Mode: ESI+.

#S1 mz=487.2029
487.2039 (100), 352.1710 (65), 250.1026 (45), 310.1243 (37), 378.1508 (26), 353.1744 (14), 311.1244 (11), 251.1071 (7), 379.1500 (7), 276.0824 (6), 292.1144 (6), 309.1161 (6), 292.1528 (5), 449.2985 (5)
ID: Ion C29H28FN2O4+, likely [M+H]+ of C29H27FN2O4; structure open. RT 301 s.
Annotated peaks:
  487.2039 = C29H28FN2O4+ precursor
  379.1500 = C27H20FO+ loss of C2H8N2O3
  378.1508 = C26H19FN2+•
  352.1710 = C22H23FNO2+ loss of C7H5NO2
  310.1243 = C19H17FNO2+ loss of C10H11NO2
  292.1528 = C16H22NO4+ loss of C13H6FN
  276.0824 = C18H11FNO+
  250.1026 = C17H13FN+
Chance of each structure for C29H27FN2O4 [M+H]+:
  CC(C)c1c(C(=O)Nc2ccc(O)cc2)c(-c2ccccc2)c(-c2ccc(F)cc2)n1CCC(=O)O (in silico): 22%
  not listed: 78%

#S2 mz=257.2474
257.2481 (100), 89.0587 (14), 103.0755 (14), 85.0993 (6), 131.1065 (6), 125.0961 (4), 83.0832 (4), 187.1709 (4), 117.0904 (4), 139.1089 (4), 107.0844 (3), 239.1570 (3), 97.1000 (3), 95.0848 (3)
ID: Ion formula C16H33O2+; adduct and structure open. RT 459 s.
Annotated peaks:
  257.2481 = C16H33O2+ precursor
  131.1065 = C7H15O2+ loss of C9H18
  125.0961 = C8H13O+ loss of C8H20O
  117.0904 = C6H13O2+ loss of C10H20
  107.0844 = C8H11+ loss of C8H22O2
  103.0755 = C5H11O2+ loss of C11H22
  97.1000 = C7H13+ loss of C9H20O2
  95.0848 = C7H11+ loss of C9H22O2
Chance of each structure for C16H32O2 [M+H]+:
  Methyl pentadecanoate, CCCCCCCCCCCCCCC(=O)OC: 46%
  Ethyl myristate, CCCCCCCCCCCCCC(=O)OCC: 3%
  not listed: 51%

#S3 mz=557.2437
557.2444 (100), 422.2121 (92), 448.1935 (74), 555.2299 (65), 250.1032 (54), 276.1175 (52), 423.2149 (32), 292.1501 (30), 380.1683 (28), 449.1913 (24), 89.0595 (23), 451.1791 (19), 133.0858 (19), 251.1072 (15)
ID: Ion C33H34FN2O5+, likely [M+H]+ of C33H33FN2O5; structure open. Class: Pyrroles. RT 293 s.
Annotated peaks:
  557.2444 = C33H34FN2O5+ precursor
  449.1913 = C31H26FO2+ loss of C2H8N2O3
  448.1935 = C30H25FN2O+•
  380.1683 = C26H21FN2+•
  292.1501 = C20H19FN+
  276.1175 = C19H15FN+
Chance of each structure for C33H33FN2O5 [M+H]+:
  O-Hydroxyatorvastatin lactone, CC(C)c1c(C(=O)Nc2ccccc2O)c(-c2ccccc2)c(-c2ccc(F)cc2)n1CCC1CC(O)CC(=O)O1: 17%
  P-Hydroxyatorvastatin lactone, CC(C)c1c(C(=O)Nc2ccc(O)cc2)c(-c2ccccc2)c(-c2ccc(F)cc2)n1CCC1CC(O)CC(=O)O1: 9%
  not listed: 74%

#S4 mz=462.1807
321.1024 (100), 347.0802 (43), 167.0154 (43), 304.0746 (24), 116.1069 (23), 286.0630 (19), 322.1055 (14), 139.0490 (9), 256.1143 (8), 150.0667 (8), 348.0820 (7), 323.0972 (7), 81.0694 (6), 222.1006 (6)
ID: Ion C21H28N5O5S+, likely [M+H]+ of C21H27N5O5S; structure open. Class: Benzene and substituted derivatives. RT 209 s.
Annotated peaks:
  347.0802 = C15H15N4O4S+ loss of C6H13NO
  321.1024 = C16H19NO4S+•
  304.0746 = C14H14N3O3S+ loss of C7H14N2O2
  286.0630 = C14H12N3O2S+ loss of C7H16N2O3
  256.1143 = C16H18NS+
  222.1006 = C6H16N5O2S+
  167.0154 = C8H7O2S+
  150.0667 = C7H8N3O+
  139.0490 = C6H7N2O2+
  116.1069 = C6H14NO+
  81.0694 = C6H9+
Chance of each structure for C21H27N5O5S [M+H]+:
  4-trans-Hydroxyglipizide, Cc1cnc(C(=O)NCCc2ccc(S(=O)(=O)NC(=O)NC3CCC(O)CC3)cc2)cn1: 48%
  3-cis-Hydroxyglipizide, Cc1cnc(C(=O)NCCc2ccc(S(=O)(=O)NC(=O)NC3CCCC(O)C3)cc2)cn1: 16%
  not listed: 36%

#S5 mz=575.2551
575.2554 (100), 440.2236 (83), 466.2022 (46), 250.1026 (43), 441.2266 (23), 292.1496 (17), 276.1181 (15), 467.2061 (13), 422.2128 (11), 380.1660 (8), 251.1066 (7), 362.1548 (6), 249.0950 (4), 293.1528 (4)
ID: Ion formula C33H36FN2O6+; adduct and structure open. RT 317 s.
Annotated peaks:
  575.2554 = C33H36FN2O6+ precursor
  422.2128 = C26H29FNO3+ loss of C7H7NO3
  380.1660 = C23H23FNO3+ loss of C10H13NO3
  362.1548 = C23H21FNO2+
  292.1496 = C20H19FN+
  276.1181 = C19H15FN+
  250.1026 = C17H13FN+

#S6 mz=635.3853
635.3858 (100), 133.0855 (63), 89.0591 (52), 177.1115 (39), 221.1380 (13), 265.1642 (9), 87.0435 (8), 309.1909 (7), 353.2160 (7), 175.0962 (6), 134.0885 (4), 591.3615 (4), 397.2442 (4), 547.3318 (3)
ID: Ion formula C28H59O15+; adduct and structure open. Class: Organooxygen compounds. RT 196 s.
Annotated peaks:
  635.3858 = C28H59O15+ precursor
  547.3318 = C24H51O13+ loss of C4H8O2
  353.2160 = C16H33O8+
  309.1909 = C14H29O7+
  265.1642 = C12H25O6+
  221.1380 = C10H21O5+
  175.0962 = C8H15O4+
  89.0591 = C4H9O2+
  87.0435 = C4H7O2+

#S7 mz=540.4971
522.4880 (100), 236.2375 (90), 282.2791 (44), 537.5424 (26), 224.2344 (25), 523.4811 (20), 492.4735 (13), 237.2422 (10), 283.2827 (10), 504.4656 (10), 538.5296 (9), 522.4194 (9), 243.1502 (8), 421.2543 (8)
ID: Ion formula C33H66NO4+; adduct and structure open. RT 537 s.
Annotated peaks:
  522.4880 = C33H64NO3+ loss of H2O
  282.2791 = C18H36NO+
  236.2375 = C16H30N+

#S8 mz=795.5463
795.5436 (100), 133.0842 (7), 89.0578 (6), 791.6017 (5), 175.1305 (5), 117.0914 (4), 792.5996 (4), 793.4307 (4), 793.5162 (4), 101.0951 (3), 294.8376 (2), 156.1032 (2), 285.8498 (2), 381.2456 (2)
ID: No confident match or formula. RT 416 s.

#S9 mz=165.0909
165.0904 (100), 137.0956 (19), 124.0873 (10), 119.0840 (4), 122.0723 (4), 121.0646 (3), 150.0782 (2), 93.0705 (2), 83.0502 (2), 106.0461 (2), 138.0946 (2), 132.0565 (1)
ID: Ion C10H13O2+, likely [M+H]+ of C10H12O2; structure open. RT 488 s.
Annotated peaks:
  165.0904 = C10H13O2+ precursor
  137.0956 = C9H13O+ loss of CO
  122.0723 = C8H10O+•
  121.0646 = C8H9O+ loss of C2H4O
  93.0705 = C7H9+ loss of C3H4O2

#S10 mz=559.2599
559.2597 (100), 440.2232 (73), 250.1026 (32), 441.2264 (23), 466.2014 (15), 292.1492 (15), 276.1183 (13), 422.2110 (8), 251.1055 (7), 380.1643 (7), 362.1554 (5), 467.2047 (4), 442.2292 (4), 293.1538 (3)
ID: Ion formula C33H36FN2O5+; adduct and structure open. RT 325 s.
Annotated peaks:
  559.2597 = C33H36FN2O5+ precursor
  440.2232 = C26H31FNO4+ loss of C7H5NO
  362.1554 = C23H21FNO2+ loss of C10H15NO3
  292.1492 = C20H19FN+
  276.1183 = C19H15FN+
  250.1026 = C17H13FN+

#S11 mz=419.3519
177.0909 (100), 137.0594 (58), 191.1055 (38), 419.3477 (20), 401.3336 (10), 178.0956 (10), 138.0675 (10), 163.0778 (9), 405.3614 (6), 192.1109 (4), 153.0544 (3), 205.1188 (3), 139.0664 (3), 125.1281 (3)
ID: Ion C27H47O3+, likely [M+H]+ of C27H46O3; structure open. Class: Prenol lipids. RT 464 s.
Annotated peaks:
  419.3477 = C27H47O3+ precursor
  191.1055 = C12H15O2+
  177.0909 = C11H13O2+
  137.0594 = C8H9O2+
Chance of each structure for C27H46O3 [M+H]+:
  Cc1cc(O)cc2c1OC(C)(CCCC(C)CCCC(C)CCCC(C)CO)CC2: 49%
  not listed: 51%

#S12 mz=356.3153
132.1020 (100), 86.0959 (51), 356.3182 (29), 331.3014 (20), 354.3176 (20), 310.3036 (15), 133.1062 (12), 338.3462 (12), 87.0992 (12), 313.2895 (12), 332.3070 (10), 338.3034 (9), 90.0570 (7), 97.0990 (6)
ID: Ion C21H42NO3+, likely [M+H]+ of C21H41NO3; structure open. RT 435 s.
Annotated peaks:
  356.3182 = C21H42NO3+ precursor
  338.3034 = C21H40NO2+ loss of H2O
  132.1020 = C6H14NO2+
  86.0959 = C5H12N+
Chance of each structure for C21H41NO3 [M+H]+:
  3-methyl-2-(pentadecanoylamino)pentanoic acid, CCCCCCCCCCCCCCC(=O)NC(C(=O)O)C(C)CC: 7%
  4-methyl-2-(pentadecanoylamino)pentanoic acid, CCCCCCCCCCCCCCC(=O)NC(CC(C)C)C(=O)O (in silico): 3%
  not listed: 90%

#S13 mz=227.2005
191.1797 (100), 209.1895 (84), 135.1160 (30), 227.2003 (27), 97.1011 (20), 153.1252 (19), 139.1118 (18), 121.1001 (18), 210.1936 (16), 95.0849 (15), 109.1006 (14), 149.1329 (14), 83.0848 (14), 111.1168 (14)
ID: Ion formula C14H27O2+; adduct and structure open. RT 328 s.
Annotated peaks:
  227.2003 = C14H27O2+ precursor
  209.1895 = C14H25O+ loss of H2O
  191.1797 = C14H23+ loss of 2 H2O
  149.1329 = C11H17+ loss of C3H10O2
  139.1118 = C9H15O+ loss of C5H12O
  121.1001 = C9H13+ loss of C5H14O2
  111.1168 = C8H15+ loss of C6H12O2
  109.1006 = C8H13+ loss of C6H14O2
  97.1011 = C7H13+ loss of C7H14O2
  95.0849 = C7H11+ loss of C7H16O2
  83.0848 = C6H11+ loss of C8H16O2

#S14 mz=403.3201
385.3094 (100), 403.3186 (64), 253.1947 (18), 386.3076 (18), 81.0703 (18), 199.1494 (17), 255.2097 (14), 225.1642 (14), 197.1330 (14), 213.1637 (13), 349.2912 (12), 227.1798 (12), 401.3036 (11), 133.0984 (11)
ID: Ion formula C26H43O3+; adduct and structure open. Class: Steroids and steroid derivatives. RT 283 s.
Annotated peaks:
  403.3186 = C26H43O3+ precursor
  385.3094 = C26H41O2+ loss of H2O
  255.2097 = C19H27+ loss of C7H16O3
  227.1798 = C17H23+ loss of C9H20O3
  213.1637 = C16H21+ loss of C10H22O3
  81.0703 = C6H9+
Chance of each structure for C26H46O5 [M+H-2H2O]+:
  CC(CCC(O)CCO)C1CCC2C3C(O)CC4CC(O)CCC4(C)C3CC(O)C12C: 14%
  not listed: 86%

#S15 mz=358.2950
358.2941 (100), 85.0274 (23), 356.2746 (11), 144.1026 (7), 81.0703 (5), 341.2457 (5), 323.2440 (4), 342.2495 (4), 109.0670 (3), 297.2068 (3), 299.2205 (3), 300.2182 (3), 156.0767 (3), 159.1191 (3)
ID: Lipid: CAR 13:0 (C20H39NO4, [M+H]+). RT 337 s.
Annotated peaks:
  358.2941 = C20H40NO4+ precursor
  299.2205 = C17H31O4+ loss of C3H9N
  85.0274 = C4H5O2+
  81.0703 = C6H9+

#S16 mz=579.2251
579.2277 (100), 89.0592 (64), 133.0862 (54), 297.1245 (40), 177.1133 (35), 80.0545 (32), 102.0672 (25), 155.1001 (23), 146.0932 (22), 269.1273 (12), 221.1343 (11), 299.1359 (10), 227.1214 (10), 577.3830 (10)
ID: Ion C33H33FN2NaO5+, likely [M+Na]+ of C33H33FN2O5; structure open. Another ion of the same compound would help confirm this. RT 295 s.
Annotated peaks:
  579.2277 = C33H33FN2NaO5+ precursor
  146.0932 = C8H13NNa+

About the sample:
Organism or sample type: Homo sapiens
Mass spectrometer: maXis impact HD
Preparation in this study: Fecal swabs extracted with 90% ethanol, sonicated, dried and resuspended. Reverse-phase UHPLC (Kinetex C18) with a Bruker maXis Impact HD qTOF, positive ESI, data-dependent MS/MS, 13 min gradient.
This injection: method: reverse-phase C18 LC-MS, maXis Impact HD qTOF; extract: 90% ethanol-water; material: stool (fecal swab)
Title: American Gut Phase 1 - Metabolomics
